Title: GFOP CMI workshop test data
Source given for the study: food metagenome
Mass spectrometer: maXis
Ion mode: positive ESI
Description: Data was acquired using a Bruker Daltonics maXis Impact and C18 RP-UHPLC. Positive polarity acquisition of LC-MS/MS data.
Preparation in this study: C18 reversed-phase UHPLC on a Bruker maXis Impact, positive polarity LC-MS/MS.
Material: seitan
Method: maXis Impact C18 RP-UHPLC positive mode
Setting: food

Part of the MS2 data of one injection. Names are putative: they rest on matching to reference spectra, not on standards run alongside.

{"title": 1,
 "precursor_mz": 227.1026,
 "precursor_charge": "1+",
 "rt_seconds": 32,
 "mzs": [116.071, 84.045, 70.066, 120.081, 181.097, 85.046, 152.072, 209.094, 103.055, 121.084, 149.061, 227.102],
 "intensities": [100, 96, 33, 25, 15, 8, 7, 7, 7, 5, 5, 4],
 "ann": ["C5H10NO2+", "C4H6NO+", "C4H8N+ pyrrolinium (proline/pyrrolidine immonium)", "", "C9H13N2O2+ (loss of CH2O2)", "", "", "", "", "", "", "C10H15N2O4+ precursor"]}
Annotation: C10H14N2O4, seen as [M+H]+. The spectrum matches PyroGlu-Pro, O=C1CCC(C(=O)N2CCCC2C(=O)O)N1 (MSI level 2). Belongs to Organic acids and derivatives / Carboxylic acids and derivatives.

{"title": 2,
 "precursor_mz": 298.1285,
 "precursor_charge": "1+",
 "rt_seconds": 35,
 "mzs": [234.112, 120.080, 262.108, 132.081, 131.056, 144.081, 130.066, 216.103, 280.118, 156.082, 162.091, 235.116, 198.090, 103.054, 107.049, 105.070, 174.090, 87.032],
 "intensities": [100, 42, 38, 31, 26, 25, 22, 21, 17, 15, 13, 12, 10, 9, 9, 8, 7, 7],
 "ann": ["C13H16NO3+ (loss of CH2O2 + H2O)", "C8H10N+", "C14H16NO4+ (loss of 2 H2O)", "C9H10N+", "", "C10H10N+", "C9H8N+", "", "C14H18NO5+ (loss of H2O)", "", "C10H12NO+", "", "", "C8H7+", "C7H7O+", "C8H9+", "", ""]}
Annotation: C14H20NO6+; most likely C14H19NO6 as [M+H]+. No structure assigned. Likely class: Carboxylic acids and derivatives.
Possible structures for C14H19NO6 [M+H]+ (probability): O=C(O)C(Cc1ccccc1)NCC1(O)OCC(O)C1O: 0.28 | O=CC(NC(Cc1ccccc1)C(=O)O)C(O)C(O)CO (in silico): 0.05 | O=C(O)C(Cc1ccccc1)N=CC(O)C(O)C(O)CO (in silico): 0.03 | other: 0.64

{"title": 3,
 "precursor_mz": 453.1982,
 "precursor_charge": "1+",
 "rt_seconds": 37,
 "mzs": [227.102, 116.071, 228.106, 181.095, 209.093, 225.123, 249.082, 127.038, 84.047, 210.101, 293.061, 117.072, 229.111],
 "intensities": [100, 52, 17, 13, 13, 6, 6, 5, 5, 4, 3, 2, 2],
 "ann": ["C10H15N2O4+", "C5H10NO2+", "", "", "", "C11H17N2O3+", "C7H13N4O6+", "C6H7O3+", "", "", "", "", ""]}
Annotation: Ion formula C20H29N4O8+; adduct and structure open.

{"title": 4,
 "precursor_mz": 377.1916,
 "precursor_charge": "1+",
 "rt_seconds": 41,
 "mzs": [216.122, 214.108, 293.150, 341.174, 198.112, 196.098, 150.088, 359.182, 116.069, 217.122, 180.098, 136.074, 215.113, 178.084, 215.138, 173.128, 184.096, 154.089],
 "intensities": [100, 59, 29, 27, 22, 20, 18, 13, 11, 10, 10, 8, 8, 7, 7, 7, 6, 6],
 "ann": ["C10H18NO4+", "C10H16NO4+", "C15H21N2O4+ (loss of CH8O4)", "", "C10H16NO3+", "C13H12N2+•", "", "C16H27N2O7+ (loss of H2O)", "", "C14H17O2+", "", "", "", "", "C10H19N2O3+", "C8H17N2O2+", "C9H14NO3+", ""]}
Annotation: C16H29N2O8+; most likely C16H28N2O8 as [M+H]+. No structure assigned. Likely class: Carboxylic acids and derivatives.

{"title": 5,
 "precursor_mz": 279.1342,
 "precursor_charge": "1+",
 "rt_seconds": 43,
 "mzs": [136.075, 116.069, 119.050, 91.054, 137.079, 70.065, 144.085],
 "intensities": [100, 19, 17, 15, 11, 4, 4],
 "ann": ["C8H10NO+ tyrosine immonium", "", "C8H7O+", "C7H7+ benzyl/tropylium", "", "C4H8N+ pyrrolinium (proline/pyrrolidine immonium)", ""]}
Annotation: [M+H]+, C14H18N2O4, NC(Cc1ccc(O)cc1)C(=O)N1CCCC1C(=O)O, tyrosyl-proline [level 2]. Belongs to Carboxylic acids and derivatives.

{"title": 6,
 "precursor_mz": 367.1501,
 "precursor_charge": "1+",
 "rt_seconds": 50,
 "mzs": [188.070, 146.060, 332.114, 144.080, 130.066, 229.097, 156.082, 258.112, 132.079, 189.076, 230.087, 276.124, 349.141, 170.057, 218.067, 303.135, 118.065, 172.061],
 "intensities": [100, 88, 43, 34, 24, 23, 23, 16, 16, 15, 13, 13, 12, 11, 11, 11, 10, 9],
 "ann": ["C11H10NO2+", "C9H8NO+", "C17H18NO6+ (loss of H2O + NH3)", "", "C9H8N+", "C13H13N2O2+", "C11H10N+", "C15H16NO3+", "", "", "", "C15H18NO4+ (loss of C2H5NO3)", "", "C8H10O4+•", "", "C16H19N2O4+ (loss of CH2O2 + H2O)", "C8H8N+", "C7H10NO4+"]}
Annotation: C17H22N2O7, [M+H]+: 1-beta-D-Glucopyranosyl-L-tryptophan or an isomer (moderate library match). NC(Cc1cn(C2OC(CO)C(O)C(O)C2O)c2ccccc12)C(=O)O. Compound class: Nucleosides, nucleotides, and analogues / Nucleoside and nucleotide analogues.

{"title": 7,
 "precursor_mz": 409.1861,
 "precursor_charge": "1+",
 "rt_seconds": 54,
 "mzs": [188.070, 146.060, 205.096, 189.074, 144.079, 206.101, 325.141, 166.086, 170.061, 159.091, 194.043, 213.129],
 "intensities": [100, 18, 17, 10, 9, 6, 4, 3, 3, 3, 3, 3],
 "ann": ["C11H10NO2+", "C9H8NO+", "", "", "", "", "", "", "", "", "", ""]}
Annotation: Ion formula C22H25N4O4+; adduct and structure open. Likely class: Indoles and derivatives.
Possible structures for C11H12N2O2 [2M+H]+ (probability): Tryptophan, NC(Cc1c[nH]c2ccccc12)C(=O)O: 0.30 | other: 0.70

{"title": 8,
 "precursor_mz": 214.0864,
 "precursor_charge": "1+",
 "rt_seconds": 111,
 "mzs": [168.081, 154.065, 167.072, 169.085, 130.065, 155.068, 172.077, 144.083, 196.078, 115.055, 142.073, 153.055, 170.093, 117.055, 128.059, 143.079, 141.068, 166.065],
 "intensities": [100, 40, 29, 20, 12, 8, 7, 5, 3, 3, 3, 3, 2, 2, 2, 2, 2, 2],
 "ann": ["C12H10N+ (loss of CH2O2)", "C11H8N+ (loss of C2H4O2)", "C12H9N+•", "", "C9H8N+ (loss of C4H4O2)", "", "", "", "", "", "", "", "", "", "", "", "", ""]}
Annotation: Ion formula C13H12NO2+; adduct and structure open. Another ion of the same compound would help confirm this.

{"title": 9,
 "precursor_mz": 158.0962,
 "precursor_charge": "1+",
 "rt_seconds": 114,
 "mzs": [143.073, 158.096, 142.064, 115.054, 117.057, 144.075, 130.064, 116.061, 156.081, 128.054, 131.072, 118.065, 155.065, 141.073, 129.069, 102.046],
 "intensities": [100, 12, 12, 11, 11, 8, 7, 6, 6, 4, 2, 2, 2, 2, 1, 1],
 "ann": ["C10H9N+•", "C11H12N+ precursor", "C10H8N+ (loss of CH4)", "C9H7+ (loss of C2H5N)", "C8H7N+•", "", "C9H8N+ (loss of C2H4)", "", "", "", "", "", "", "", "", ""]}
Annotation: Ion formula C11H12N+; adduct and structure open. Possibly formed in the source.

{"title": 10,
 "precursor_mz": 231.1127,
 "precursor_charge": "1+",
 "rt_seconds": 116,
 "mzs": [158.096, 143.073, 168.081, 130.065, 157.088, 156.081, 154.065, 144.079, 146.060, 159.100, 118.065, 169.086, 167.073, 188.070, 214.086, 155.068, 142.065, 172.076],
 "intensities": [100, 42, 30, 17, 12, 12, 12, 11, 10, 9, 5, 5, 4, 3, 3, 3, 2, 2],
 "ann": ["C11H12N+ (loss of C2H3NO2)", "C10H9N+•", "C12H10N+ (loss of CH5NO2)", "C9H8N+ indolylmethyl (quinolinium)", "C11H11N+•", "C11H10N+ (loss of C2H5NO2)", "C11H8N+ (loss of C2H7NO2)", "", "C9H8NO+ (loss of C4H7NO)", "", "C8H8N+", "", "", "C11H10NO2+ (loss of C2H5N)", "C13H12NO2+ (loss of NH3)", "", "C10H8N+ (loss of C3H7NO2)", ""]}
Annotation: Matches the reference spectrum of Tetrahydroharman-3-carboxylic acid. Formula C13H14N2O2, ion [M+H]+, structure CC1NC(C(=O)O)Cc2c1[nH]c1ccccc21. Compound class: Alkaloids and derivatives > Harmala alkaloids.

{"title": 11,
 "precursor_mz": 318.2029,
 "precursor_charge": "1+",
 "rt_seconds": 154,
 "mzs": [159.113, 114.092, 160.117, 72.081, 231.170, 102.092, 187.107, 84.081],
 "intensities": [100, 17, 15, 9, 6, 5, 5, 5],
 "ann": ["C7H15N2O2+", "C6H12NO+", "", "C4H10N+", "C11H23N2O3+ (loss of C3H5NO2)", "", "", "C5H10N+"]}
Annotation: C14H28N3O5+; most likely C14H27N3O5 as [M+H]+. No structure assigned. Likely class: Carboxylic acids and derivatives.
Possible structures for C14H27N3O5 [M+H]+ (probability): Ser-Val-Leu, CC(C)CC(NC(=O)C(NC(=O)C(N)CO)C(C)C)C(=O)O: 0.07 | Ser-Val-Ile, CCC(C)C(NC(=O)C(NC(=O)C(N)CO)C(C)C)C(=O)O: 0.07 | other: 0.86

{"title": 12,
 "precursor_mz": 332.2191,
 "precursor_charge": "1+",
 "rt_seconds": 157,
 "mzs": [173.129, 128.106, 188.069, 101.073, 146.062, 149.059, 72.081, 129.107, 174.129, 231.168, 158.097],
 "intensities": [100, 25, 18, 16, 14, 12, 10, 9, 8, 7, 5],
 "ann": ["C8H17N2O2+", "C7H14NO+", "", "", "", "C9H9O2+", "C4H10N+", "", "", "", "C11H12N+"]}
Annotation: C15H30N3O5+; most likely C15H29N3O5 as [M+H]+. No structure assigned.
Possible structures for C15H29N3O5 [M+H]+ (probability): Thr-Val-Leu, CC(C)CC(NC(=O)C(NC(=O)C(N)C(C)O)C(C)C)C(=O)O: 0.12 | Thr-Val-Ile, CCC(C)C(NC(=O)C(NC(=O)C(N)C(C)O)C(C)C)C(=O)O: 0.07 | other: 0.81

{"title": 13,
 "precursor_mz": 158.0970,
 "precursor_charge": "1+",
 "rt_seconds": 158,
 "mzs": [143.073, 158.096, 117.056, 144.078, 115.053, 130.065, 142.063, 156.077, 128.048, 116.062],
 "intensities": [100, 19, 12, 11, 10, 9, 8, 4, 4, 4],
 "ann": ["C10H9N+•", "C11H12N+ precursor", "", "", "C9H7+ (loss of C2H5N)", "C9H8N+ (loss of C2H4)", "", "", "", ""]}
Annotation: Ion formula C11H12N+; adduct and structure open. Possibly formed in the source.

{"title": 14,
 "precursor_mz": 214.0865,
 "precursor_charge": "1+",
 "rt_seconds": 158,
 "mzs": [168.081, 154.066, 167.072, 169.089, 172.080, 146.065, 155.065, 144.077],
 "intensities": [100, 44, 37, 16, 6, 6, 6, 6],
 "ann": ["C12H10N+ (loss of CH2O2)", "C11H8N+ (loss of C2H4O2)", "C12H9N+•", "C12H11N+•", "", "", "", ""]}
Annotation: C13H12NO2+; most likely C13H11NO2 as [M+H]+. No structure assigned.
Possible structures for C13H11NO2 [M+H]+ (probability): 5-(1H-indol-3-yl)penta-2,4-dienoic acid, O=C(O)C=CC=Cc1c[nH]c2ccccc12: 0.07 | 2-(3H-pyrrolo[1,2-a]indol-3-yl)acetic acid, O=C(O)CC1C=Cn2c1cc1ccccc12: 0.05 | other: 0.88

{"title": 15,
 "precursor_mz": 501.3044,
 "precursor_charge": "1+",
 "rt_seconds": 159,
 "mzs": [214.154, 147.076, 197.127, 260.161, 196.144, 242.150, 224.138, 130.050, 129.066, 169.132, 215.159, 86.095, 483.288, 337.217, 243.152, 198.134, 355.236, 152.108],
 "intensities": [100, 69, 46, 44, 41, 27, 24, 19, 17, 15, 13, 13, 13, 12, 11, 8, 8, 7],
 "ann": ["C10H20N3O2+", "C5H11N2O3+", "C8H15N5O+•", "C11H22N3O4+", "C10H18N3O+", "C11H20N3O3+", "", "C5H8NO3+", "C5H9N2O2+", "", "", "C5H12N+", "", "", "", "C8H16N5O+", "", ""]}
Annotation: C22H41N6O7+; most likely C22H40N6O7 as [M+H]+. No structure assigned. Likely class: Polypeptides.
Possible structures for C22H40N6O7 [M+H]+ (probability): CC(C)CC(NC(=O)C(N)CCC(N)=O)C(=O)NC(CC(C)C)C(=O)NC(CCC(N)=O)C(=O)O (in silico): 0.11 | CCC(C)C(NC(=O)C(N)CCC(N)=O)C(=O)NC(CC(C)C)C(=O)NC(CCC(N)=O)C(=O)O (in silico): 0.04 | other: 0.85

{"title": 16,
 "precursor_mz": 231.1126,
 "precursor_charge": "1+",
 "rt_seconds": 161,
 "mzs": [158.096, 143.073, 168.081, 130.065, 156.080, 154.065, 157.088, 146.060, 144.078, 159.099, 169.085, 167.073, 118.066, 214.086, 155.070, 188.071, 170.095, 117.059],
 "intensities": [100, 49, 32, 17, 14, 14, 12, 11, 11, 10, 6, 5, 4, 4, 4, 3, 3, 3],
 "ann": ["C11H12N+ (loss of C2H3NO2)", "C10H9N+•", "C12H10N+ (loss of CH5NO2)", "C9H8N+ indolylmethyl (quinolinium)", "C11H10N+ (loss of C2H5NO2)", "C11H8N+ (loss of C2H7NO2)", "C11H11N+•", "C9H8NO+ (loss of C4H7NO)", "", "", "", "", "C8H8N+", "C13H12NO2+ (loss of NH3)", "", "C11H10NO2+ (loss of C2H5N)", "", ""]}
Annotation: Level 2: Tetrahydroharman-3-carboxylic acid | C13H14N2O2 | [M+H]+ | CC1NC(C(=O)O)Cc2c1[nH]c1ccccc21. (Alkaloids and derivatives > Harmala alkaloids)

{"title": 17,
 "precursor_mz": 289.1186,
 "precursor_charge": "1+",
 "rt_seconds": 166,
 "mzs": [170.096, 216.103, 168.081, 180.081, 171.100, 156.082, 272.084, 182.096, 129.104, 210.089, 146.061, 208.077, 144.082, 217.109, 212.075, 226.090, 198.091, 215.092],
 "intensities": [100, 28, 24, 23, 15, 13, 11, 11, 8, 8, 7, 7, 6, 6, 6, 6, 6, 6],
 "ann": ["C12H12N+", "C13H14NO2+ (loss of C2H3NO2)", "C12H10N+", "C13H10N+", "", "", "", "C13H12N+", "", "", "C9H8NO+", "", "", "", "", "", "C13H12NO+ (loss of C2H5NO3)", ""]}
Annotation: C15H17N2O4+; most likely C15H16N2O4 as [M+H]+. No structure assigned.
Possible structures for C15H16N2O4 [M+H]+ (probability): O=C(O)CCC1NC(C(=O)O)Cc2c1[nH]c1ccccc21: 0.49 | O=C(O)CCC1(C(=O)O)NCCc2c1[nH]c1ccccc21: 0.09 | other: 0.42

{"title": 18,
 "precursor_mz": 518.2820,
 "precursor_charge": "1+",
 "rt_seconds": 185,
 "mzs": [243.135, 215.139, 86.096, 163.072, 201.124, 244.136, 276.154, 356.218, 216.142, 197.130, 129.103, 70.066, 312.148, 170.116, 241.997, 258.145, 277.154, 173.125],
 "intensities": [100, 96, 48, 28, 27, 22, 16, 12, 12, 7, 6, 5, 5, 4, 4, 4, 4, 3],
 "ann": ["C11H19N2O4+", "C10H19N2O3+", "C5H12N+", "C5H11N2O4+", "", "", "C11H22N3O5+", "C17H30N3O5+", "", "", "C6H13N2O+", "C4H8N+", "", "", "", "", "", ""]}
Annotation: C22H40N5O9+; most likely C22H39N5O9 as [M+H]+. No structure assigned.

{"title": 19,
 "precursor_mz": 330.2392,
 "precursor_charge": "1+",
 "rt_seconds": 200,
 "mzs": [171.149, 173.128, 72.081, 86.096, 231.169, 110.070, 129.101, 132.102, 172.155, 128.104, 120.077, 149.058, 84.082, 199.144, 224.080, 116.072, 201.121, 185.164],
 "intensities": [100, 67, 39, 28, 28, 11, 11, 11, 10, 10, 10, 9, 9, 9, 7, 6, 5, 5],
 "ann": ["C9H19N2O+", "C8H17N2O2+", "C4H10N+", "C5H12N+", "", "C5H8N3+", "C6H13N2O+", "C6H14NO2+", "", "", "C3H10N3O2+", "", "", "C10H19N2O2+", "", "", "", ""]}
Annotation: C16H32N3O4+; most likely C16H31N3O4 as [M+H]+. No structure assigned.
Possible structures for C16H31N3O4 [M+H]+ (probability): Val-Val-Ile, CCC(C)C(NC(=O)C(NC(=O)C(N)C(C)C)C(C)C)C(=O)O: 0.30 | Val-Val-Leu, CC(C)CC(NC(=O)C(NC(=O)C(N)C(C)C)C(C)C)C(=O)O: 0.09 | other: 0.61

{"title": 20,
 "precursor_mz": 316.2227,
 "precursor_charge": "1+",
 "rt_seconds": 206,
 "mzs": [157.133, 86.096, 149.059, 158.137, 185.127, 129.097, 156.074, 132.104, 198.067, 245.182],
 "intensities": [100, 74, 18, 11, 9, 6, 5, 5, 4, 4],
 "ann": ["C8H17N2O+", "C5H12N+", "C7H7N3O+•", "", "C9H17N2O2+", "", "", "", "", ""]}
Annotation: C15H30N3O4+; most likely C15H29N3O4 as [M+H]+. No structure assigned.
Possible structures for C15H29N3O4 [M+H]+ (probability): Ala-Ile-Ile, CCC(C)C(NC(=O)C(NC(=O)C(C)N)C(C)CC)C(=O)O: 0.08 | Ala-Ile-Leu, CCC(C)C(NC(=O)C(C)N)C(=O)NC(CC(C)C)C(=O)O: 0.06 | Ala-Leu-Ile, CCC(C)C(NC(=O)C(CC(C)C)NC(=O)C(C)N)C(=O)O: 0.05 | Ala-Leu-Leu, CC(C)CC(NC(=O)C(CC(C)C)NC(=O)C(C)N)C(=O)O: 0.03 | other: 0.78

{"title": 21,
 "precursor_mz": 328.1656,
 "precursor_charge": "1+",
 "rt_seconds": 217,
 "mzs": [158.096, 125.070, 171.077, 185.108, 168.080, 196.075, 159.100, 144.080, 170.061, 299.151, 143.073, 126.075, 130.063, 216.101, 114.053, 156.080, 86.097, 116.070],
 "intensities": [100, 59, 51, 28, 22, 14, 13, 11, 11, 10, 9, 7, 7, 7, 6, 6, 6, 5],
 "ann": ["C11H12N+", "C6H9N2O+", "C7H11N2O3+", "C12H13N2+", "C12H10N+", "C13H10NO+", "", "C10H10N+", "C11H8NO+", "", "", "", "", "C13H14NO2+", "", "C11H10N+", "C5H12N+", "C5H10NO2+"]}
Annotation: C18H22N3O3+; most likely C18H21N3O3 as [M+H]+. No structure assigned. Likely class: Harmala alkaloids.
Possible structures for C18H21N3O3 [M+H]+ (probability): CC1NC(C(=O)N2CCCC2C(=O)O)Cc2c1[nH]c1ccccc21 (in silico): 0.17 | other: 0.83

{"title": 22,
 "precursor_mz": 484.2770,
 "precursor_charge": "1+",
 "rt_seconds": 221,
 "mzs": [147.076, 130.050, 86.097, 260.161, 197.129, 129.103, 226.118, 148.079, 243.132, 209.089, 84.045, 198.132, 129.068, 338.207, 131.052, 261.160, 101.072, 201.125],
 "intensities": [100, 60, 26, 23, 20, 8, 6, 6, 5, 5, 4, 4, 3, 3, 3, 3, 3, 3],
 "ann": ["C5H11N2O3+", "C5H8NO3+", "C5H12N+", "C11H22N3O4+", "C10H17N2O2+", "C6H13N2O+", "C10H16N3O3+", "", "", "C5H13N4O5+", "C4H6NO+", "", "", "", "", "", "", ""]}
Annotation: C22H38N5O7+; most likely C22H37N5O7 as [M+H]+. No structure assigned. Likely class: Polypeptides.
Possible structures for C22H37N5O7 [M+H]+ (probability): CCC(C)C(NC(=O)C1CCC(=O)N1)C(=O)NC(CC(C)C)C(=O)NC(CCC(N)=O)C(=O)O (in silico): 0.09 | CC(C)CC(NC(=O)C(CC(C)C)NC(=O)C1CCC(=O)N1)C(=O)NC(CCC(N)=O)C(=O)O (in silico): 0.04 | other: 0.87

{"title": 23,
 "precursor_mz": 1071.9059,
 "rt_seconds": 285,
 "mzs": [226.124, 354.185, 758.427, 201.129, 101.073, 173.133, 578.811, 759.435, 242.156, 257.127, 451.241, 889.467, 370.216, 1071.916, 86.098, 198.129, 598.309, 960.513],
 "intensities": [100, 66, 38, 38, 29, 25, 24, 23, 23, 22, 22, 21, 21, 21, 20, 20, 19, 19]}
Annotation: Unknown.

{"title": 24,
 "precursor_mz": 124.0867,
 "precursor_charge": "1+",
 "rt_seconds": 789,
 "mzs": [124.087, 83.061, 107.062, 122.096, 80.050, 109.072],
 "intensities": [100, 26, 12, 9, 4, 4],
 "ann": ["C6H10N3+ precursor", "C4H7N2+ (loss of C2H3N)", "", "", "C5H6N+ (loss of CH4N2)", ""]}
Annotation: Ion formula C6H10N3+; adduct and structure open.
